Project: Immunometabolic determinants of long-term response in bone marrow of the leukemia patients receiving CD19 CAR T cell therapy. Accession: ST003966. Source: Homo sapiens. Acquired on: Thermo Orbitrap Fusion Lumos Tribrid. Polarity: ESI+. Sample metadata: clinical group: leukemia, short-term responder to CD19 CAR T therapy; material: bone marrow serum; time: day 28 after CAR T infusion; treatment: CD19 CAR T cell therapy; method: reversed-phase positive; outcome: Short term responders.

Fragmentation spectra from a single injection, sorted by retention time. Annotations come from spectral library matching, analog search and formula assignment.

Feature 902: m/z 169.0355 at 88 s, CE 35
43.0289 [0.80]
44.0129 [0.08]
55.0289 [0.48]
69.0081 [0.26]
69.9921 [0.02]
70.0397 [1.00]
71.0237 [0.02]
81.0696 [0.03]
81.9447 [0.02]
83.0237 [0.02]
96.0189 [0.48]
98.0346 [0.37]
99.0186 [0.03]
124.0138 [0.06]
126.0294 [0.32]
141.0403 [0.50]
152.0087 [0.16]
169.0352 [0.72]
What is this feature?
Level 2: Uric acid | C5H4N4O3 | [M+H]+ | Oc1nc(O)c2nc(O)[nH]c2n1. (Organoheterocyclic compounds > Imidazopyrimidines).
Peak assignments: 169.0352 C5H5N4O3+ precursor | 141.0403 C4H5N4O2+ | 126.0294 C4H4N3O2+ | 124.0138 C4H2N3O2+ | 98.0346 C3H4N3O+ | 96.0189 C3H2N3O+ | 69.9921 C2NO2+ | 69.0081 C2HN2O+ | 55.0289 C2H3N2+ | 44.0129 CH2NO+

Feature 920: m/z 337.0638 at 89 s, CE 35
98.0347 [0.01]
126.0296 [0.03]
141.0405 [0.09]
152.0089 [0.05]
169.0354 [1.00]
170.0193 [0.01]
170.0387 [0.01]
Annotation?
Ion formula C10H9N8O6+; adduct and structure open. Estimated probability 0.96.
Peak assignments: 169.0354 C5H5N4O3+ | 141.0405 C4H5N4O2+

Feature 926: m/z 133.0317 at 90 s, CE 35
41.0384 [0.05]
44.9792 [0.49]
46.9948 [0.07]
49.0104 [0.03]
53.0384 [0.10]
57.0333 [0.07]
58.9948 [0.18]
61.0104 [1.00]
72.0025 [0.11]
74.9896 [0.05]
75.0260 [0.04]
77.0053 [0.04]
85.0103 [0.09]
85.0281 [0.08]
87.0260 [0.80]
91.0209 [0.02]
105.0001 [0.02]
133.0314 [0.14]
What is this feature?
Ion formula C5H9O2S+; adduct and structure open. Estimated probability 1.00.
Peak assignments: 133.0314 C5H9O2S+ precursor | 87.0260 C4H7S+ | 85.0281 C4H5O2+ | 85.0103 C4H5S+ | 77.0053 C2H5OS+ | 75.0260 C3H7S+ | 74.9896 C2H3OS+ | 61.0104 C2H5S+ | 58.9948 C2H3S+ | 57.0333 C3H5O+ | 53.0384 C4H5+ | 46.9948 CH3S+ | 44.9792 CHS+ | 41.0384 C3H5+

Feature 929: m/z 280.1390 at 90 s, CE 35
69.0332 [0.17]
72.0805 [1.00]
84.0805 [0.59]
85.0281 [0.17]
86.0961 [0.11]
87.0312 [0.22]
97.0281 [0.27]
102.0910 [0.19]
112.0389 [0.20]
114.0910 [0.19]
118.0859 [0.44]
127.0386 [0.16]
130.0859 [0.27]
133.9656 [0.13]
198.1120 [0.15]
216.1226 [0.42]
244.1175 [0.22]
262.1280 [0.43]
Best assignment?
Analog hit: a known compound | CC(C)(C)C(N)C(=O)OCC(=O)C(O)C(O)C(O)CO | [M+H]+ | delta -14.0157 | -CH2. Likely C11H21NO7, observed as [M+H]+. The link is tentative.
Peak assignments: 262.1280 C11H20NO6+ | 244.1175 C11H18NO5+ | 216.1226 C10H18NO4+ | 198.1120 C10H16NO3+ | 130.0859 C6H12NO2+ | 118.0859 C5H12NO2+ | 114.0910 C6H12NO+ | 102.0910 C5H12NO+ | 97.0281 C5H5O2+ | 86.0961 C5H12N+ | 85.0281 C4H5O2+ | 84.0805 C5H10N+ | 72.0805 C4H10N+

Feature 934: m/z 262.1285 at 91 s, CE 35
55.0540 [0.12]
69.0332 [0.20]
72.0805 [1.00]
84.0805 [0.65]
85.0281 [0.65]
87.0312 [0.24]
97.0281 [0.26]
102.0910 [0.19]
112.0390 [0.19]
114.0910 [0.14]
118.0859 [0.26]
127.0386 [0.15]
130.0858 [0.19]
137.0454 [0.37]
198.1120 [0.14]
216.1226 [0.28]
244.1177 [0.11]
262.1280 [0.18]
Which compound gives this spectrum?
Lipid: CAR 4:1;O2 (C11H19NO6, [M+H]+). Possibly an in-source product of 929.
Peak assignments: 262.1280 C11H20NO6+ precursor | 244.1177 C11H18NO5+ | 216.1226 C10H18NO4+ | 198.1120 C10H16NO3+ | 130.0858 C6H12NO2+ | 127.0386 C6H7O3+ | 118.0859 C5H12NO2+ | 114.0910 C6H12NO+ | 112.0390 C5H6NO2+ | 102.0910 C5H12NO+ | 97.0281 C5H5O2+ | 85.0281 C4H5O2+ | 84.0805 C5H10N+ | 72.0805 C4H10N+ | 69.0332 C4H5O+ | 55.0540 C4H7+

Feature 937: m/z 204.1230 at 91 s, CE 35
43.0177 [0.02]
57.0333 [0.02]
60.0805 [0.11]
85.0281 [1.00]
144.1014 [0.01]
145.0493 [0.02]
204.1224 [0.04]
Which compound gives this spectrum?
Ion formula C9H18NO4+; adduct and structure open. Likely class: Carboxylic acids and derivatives. Estimated probability 1.00.
Peak assignments: 204.1224 C9H18NO4+ precursor | 85.0281 C4H5O2+ | 60.0805 C3H10N+

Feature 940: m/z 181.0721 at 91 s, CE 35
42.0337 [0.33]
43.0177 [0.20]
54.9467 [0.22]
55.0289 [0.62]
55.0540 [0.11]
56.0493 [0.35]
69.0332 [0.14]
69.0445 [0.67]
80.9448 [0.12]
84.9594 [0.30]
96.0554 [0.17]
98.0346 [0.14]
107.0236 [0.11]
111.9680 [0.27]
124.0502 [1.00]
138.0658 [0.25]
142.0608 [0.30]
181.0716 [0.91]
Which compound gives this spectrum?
C7H9N4O2+; most likely C7H8N4O2 as [M+H]+. No structure assigned. Likely class: Imidazopyrimidines. Estimated probability 0.97.
Structure candidates for C7H8N4O2 [M+H]+, most likely first: 1-methyl-8-methylidene-7,9-dihydro-3H-purine-2,6-dione, C=C1Nc2[nH]c(=O)n(C)c(=O)c2N1 0.20 | Paraxanthine, Cn1c(O)nc2ncn(C)c2c1=O 0.16 | Theophylline, Cn1c(=O)c2[nH]cnc2n(C)c1=O 0.09 | 1,7-dimethyl-9H-purine-6,8-dione, Cn1cnc2[nH]c(=O)n(C)c2c1=O 0.08 | 3,6-dimethyl-7,9-dihydropurine-2,8-dione, Cc1nc(=O)n(C)c2[nH]c(=O)[nH]c12 0.06 | none of these 0.41
Peak assignments: 181.0716 C7H9N4O2+ precursor | 142.0608 C5H8N3O2+ | 138.0658 C6H8N3O+ | 124.0502 C5H6N3O+ | 107.0236 C5H3N2O+ | 98.0346 C3H4N3O+ | 96.0554 C4H6N3+ | 69.0445 C3H5N2+ | 69.0332 C4H5O+ | 56.0493 C3H6N+ | 55.0540 C4H7+ | 55.0289 C2H3N2+ | 43.0177 C2H3O+ | 42.0337 C2H4N+

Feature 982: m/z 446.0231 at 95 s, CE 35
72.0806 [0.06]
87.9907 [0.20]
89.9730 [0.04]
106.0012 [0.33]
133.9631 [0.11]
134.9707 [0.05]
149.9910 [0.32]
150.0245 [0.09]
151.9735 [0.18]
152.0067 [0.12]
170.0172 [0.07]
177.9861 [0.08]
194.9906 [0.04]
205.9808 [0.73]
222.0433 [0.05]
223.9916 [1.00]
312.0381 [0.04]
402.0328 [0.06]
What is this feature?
No annotation.

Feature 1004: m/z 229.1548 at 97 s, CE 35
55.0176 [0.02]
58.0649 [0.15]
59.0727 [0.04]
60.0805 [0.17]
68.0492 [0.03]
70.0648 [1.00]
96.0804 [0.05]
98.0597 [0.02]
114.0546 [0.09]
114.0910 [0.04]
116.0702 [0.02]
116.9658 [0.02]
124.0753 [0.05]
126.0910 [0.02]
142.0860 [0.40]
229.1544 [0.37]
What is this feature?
Ion formula C11H21N2O3+; adduct and structure open. Likely class: Carboxylic acids and derivatives. Estimated probability 0.99.
Structure candidates for C11H20N2O3 [M]+, most likely first: Tmap, CC(C(=O)N1CCCC1C(=O)[O-])[N+](C)(C)C 0.30 | none of these 0.70
Peak assignments: 229.1544 C11H21N2O3+ precursor | 142.0860 C7H12NO2+ | 124.0753 C7H10NO+ | 114.0546 C5H8NO2+ | 96.0804 C6H10N+ | 70.0648 C4H8N+ | 60.0805 C3H10N+ | 58.0649 C3H8N+

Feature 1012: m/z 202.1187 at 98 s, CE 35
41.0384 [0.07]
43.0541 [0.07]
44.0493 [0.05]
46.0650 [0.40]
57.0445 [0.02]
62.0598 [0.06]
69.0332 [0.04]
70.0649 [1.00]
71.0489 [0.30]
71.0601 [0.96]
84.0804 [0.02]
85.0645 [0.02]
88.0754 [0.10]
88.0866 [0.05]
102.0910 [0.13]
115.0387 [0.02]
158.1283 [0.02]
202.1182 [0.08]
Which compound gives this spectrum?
C8H16N3O3+; most likely C8H15N3O3 as [M+H]+. No structure assigned. Estimated probability 0.97.
Structure candidates for C8H15N3O3 [M+H]+, most likely first: 2-Oxo-5-(3,3-dimethylguanidine-1-yl)pentanoic acid, CN(C)C(N)=NCCCC(=O)C(=O)O 0.17 | 5-(3,3'-dimethylguanidino)-2-oxopentanoate, CN=C(NC)NCCCC(=O)C(=O)O 0.17 | CN(C)NC=NCCCC(=O)C(=O)O 0.05 | none of these 0.61
Peak assignments: 202.1182 C8H16N3O3+ precursor | 102.0910 C5H12NO+ | 88.0866 C3H10N3+ | 88.0754 C4H10NO+ | 71.0601 C3H7N2+ | 71.0489 C4H7O+ | 70.0649 C4H8N+ | 69.0332 C4H5O+ | 62.0598 C2H8NO+ | 46.0650 C2H8N+ | 44.0493 C2H6N+ | 43.0541 C3H7+ | 41.0384 C3H5+

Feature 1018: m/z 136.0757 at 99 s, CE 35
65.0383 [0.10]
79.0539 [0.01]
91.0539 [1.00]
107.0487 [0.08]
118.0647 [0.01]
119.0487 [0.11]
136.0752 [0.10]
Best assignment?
Ion formula C8H10NO+; adduct and structure open. Likely class: Phenols. Possibly formed in the source. Estimated probability 1.00.
Peak assignments: 136.0752 C8H10NO+ precursor | 119.0487 C8H7O+ | 107.0487 C7H7O+ | 91.0539 C7H7+ | 65.0383 C5H5+

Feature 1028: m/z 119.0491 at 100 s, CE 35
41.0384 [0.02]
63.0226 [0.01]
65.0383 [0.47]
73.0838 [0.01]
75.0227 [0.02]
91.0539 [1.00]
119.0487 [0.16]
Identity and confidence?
Ion formula C8H7O+; adduct and structure open. Estimated probability 1.00.
Peak assignments: 119.0487 C8H7O+ precursor | 91.0539 C7H7+ | 65.0383 C5H5+

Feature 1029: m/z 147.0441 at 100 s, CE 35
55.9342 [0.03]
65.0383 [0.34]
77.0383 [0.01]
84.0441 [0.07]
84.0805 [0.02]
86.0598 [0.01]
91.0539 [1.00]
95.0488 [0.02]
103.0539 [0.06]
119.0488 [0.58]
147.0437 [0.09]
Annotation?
Ion formula C9H7O2+; adduct and structure open. Possibly formed in the source. Estimated probability 1.00.
Peak assignments: 147.0437 C9H7O2+ precursor | 119.0488 C8H7O+ | 103.0539 C8H7+ | 91.0539 C7H7+ | 65.0383 C5H5+

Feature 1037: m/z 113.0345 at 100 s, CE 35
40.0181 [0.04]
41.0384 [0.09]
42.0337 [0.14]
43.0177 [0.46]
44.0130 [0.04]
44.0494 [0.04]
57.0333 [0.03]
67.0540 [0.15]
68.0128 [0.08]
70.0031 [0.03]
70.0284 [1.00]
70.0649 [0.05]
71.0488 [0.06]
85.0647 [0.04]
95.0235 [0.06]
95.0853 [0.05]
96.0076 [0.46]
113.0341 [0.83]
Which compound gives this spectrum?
Formula C4H4N2O2, ion [M+H]+. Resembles Uracil (c1c[nH]c(=O)[nH]c1=O) but not peak for peak; possibly an isomer.
Peak assignments: 113.0341 C4H5N2O2+ precursor | 96.0076 C4H2NO2+ | 95.0235 C4H3N2O+ | 70.0284 C3H4NO+ | 68.0128 C3H2NO+ | 43.0177 C2H3O+ | 42.0337 C2H4N+ | 40.0181 C2H2N+

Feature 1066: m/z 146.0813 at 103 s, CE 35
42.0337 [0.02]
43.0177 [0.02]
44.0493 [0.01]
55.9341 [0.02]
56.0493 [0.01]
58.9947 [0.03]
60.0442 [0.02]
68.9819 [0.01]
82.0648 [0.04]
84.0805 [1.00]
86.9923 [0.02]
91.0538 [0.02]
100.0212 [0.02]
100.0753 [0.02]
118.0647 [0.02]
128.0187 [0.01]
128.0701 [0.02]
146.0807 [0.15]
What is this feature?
C6H12NO3+; most likely C6H11NO3 as [M+H]+. No structure assigned. Estimated probability 0.83.
Peak assignments: 146.0807 C6H12NO3+ precursor | 84.0805 C5H10N+

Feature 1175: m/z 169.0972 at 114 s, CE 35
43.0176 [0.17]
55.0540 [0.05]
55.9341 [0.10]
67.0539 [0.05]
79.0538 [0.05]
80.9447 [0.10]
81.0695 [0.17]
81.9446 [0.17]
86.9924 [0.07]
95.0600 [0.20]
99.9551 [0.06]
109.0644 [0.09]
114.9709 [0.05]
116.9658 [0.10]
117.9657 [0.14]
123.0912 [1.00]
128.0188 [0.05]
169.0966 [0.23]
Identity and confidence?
C8H13N2O2+; most likely C8H12N2O2 as [M+H]+. No structure assigned. Estimated probability 0.96.
Peak assignments: 169.0966 C8H13N2O2+ precursor | 123.0912 C7H11N2+ | 109.0644 C7H9O+ | 95.0600 C5H7N2+ | 81.0695 C6H9+ | 79.0538 C6H7+ | 67.0539 C5H7+ | 55.0540 C4H7+ | 43.0176 C2H3O+

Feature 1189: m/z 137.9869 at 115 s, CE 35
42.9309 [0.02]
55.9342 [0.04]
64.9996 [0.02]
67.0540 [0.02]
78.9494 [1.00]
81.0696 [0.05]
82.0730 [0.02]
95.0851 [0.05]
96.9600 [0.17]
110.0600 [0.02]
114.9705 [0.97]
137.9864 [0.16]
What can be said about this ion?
No confident match or formula.

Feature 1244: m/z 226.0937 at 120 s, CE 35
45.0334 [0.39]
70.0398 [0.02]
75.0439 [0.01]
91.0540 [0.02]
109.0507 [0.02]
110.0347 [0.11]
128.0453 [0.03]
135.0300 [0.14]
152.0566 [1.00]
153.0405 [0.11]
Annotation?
C8H11N5O3, seen as [M+H]+. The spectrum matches Acyclovir, Nc1nc2c(ncn2COCCO)c(=O)[nH]1 (MSI level 2).
Peak assignments: 153.0405 C5H5N4O2+ | 152.0566 C5H6N5O+ protonated guanine | 135.0300 C5H3N4O+ | 128.0453 C4H6N3O2+ | 110.0347 C4H4N3O+ | 109.0507 C4H5N4+ | 75.0439 C3H7O2+

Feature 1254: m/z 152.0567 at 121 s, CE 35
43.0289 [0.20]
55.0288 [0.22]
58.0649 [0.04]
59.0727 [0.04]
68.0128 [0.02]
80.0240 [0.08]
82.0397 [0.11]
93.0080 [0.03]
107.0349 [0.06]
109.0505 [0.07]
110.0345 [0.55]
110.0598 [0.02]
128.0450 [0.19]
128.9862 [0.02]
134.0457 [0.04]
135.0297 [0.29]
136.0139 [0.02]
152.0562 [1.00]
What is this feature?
Ion formula C5H6N5O+; adduct and structure open. Likely class: Imidazopyrimidines. Possibly formed in the source. Estimated probability 1.00.
Peak assignments: 152.0562 C5H6N5O+ precursor | 135.0297 C5H3N4O+ | 134.0457 C5H4N5+ | 110.0345 C4H4N3O+ | 109.0505 C4H5N4+ | 107.0349 C4H3N4+ | 93.0080 C4HN2O+ | 82.0397 C3H4N3+ | 80.0240 C3H2N3+ | 55.0288 C2H3N2+

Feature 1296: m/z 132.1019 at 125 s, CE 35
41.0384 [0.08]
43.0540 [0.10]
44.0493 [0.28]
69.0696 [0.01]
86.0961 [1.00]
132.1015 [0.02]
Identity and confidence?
Formula C6H13NO2, ion [M+H]+. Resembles Leucine (NC(CC(C)C)C(=O)O) but not peak for peak; possibly an isomer. Ambiguous: Norleucine (CCCCC(N)C(=O)O) fits too. Compound class: Carboxylic acids and derivatives.
Peak assignments: 132.1015 C6H14NO2+ precursor | 86.0961 C5H12N+ | 69.0696 C5H9+ | 44.0493 C2H6N+ | 43.0540 C3H7+ | 41.0384 C3H5+
